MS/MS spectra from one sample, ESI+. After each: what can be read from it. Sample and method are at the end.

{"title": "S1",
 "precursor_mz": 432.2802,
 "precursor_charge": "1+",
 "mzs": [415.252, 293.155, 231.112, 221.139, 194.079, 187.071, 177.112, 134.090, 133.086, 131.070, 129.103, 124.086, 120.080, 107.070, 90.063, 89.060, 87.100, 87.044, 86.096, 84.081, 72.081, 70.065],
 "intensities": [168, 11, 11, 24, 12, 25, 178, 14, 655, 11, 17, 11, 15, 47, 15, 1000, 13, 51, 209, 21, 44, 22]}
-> The ion is C18H42NO10+. Likely class: Organooxygen compounds. (p = 1.00). It comes off at 2.6 min.
Peaks: 87.044 = C4H7O2+; 89.060 = C4H9O2+; 107.070 = C4H11O3+; 133.086 = C6H13O3+; 177.112 = C8H17O4+; 415.252 = C18H39O10+ loss of NH3

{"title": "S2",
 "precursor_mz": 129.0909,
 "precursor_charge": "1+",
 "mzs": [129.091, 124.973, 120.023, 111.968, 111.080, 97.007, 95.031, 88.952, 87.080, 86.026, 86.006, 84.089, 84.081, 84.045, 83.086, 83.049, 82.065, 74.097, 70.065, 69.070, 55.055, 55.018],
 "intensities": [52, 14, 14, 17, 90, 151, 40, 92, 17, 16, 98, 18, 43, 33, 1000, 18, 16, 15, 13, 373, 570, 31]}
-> Likely formula C7H12O2 ([M+H]+, ion C7H13O2+). Likely class: Lactones. (p = 1.00). It comes off at 2.6 min.
Peaks: 55.055 = C4H7+ loss of C3H6O2; 69.070 = C5H9+ loss of C2H4O2; 83.086 = C6H11+ loss of CH2O2; 111.080 = C7H11O+ loss of H2O; 129.091 = C7H13O2+ (precursor)

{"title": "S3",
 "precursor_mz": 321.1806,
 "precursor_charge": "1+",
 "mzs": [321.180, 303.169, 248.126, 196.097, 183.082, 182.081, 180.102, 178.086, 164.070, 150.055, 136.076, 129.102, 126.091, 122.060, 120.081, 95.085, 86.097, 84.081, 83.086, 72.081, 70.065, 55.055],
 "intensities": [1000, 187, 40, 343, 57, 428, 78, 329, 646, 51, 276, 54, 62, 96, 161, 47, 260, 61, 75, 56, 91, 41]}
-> Tentative composition C17H25N2O4+. (p = 0.76). It comes off at 2.6 min.
Peaks: 55.055 = C4H7+; 70.065 = C4H8N+; 72.081 = C4H10N+; 83.086 = C6H11+; 84.081 = C5H10N+; 86.097 = C5H12N+; 95.085 = C7H11+; 120.081 = C8H10N+; 122.060 = C7H8NO+; 126.091 = C7H12NO+; 129.102 = C6H13N2O+; 136.076 = C8H10NO+; 150.055 = C8H8NO2+; 164.070 = C9H10NO2+; 178.086 = C10H12NO2+; 180.102 = C10H14NO2+; 182.081 = C9H12NO3+; 196.097 = C10H14NO3+; 303.169 = C17H23N2O3+ loss of H2O; 321.180 = C17H25N2O4+ (precursor)

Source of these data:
Source: Rattus norvegicus
Instrument: maXis
Material: feces
Method: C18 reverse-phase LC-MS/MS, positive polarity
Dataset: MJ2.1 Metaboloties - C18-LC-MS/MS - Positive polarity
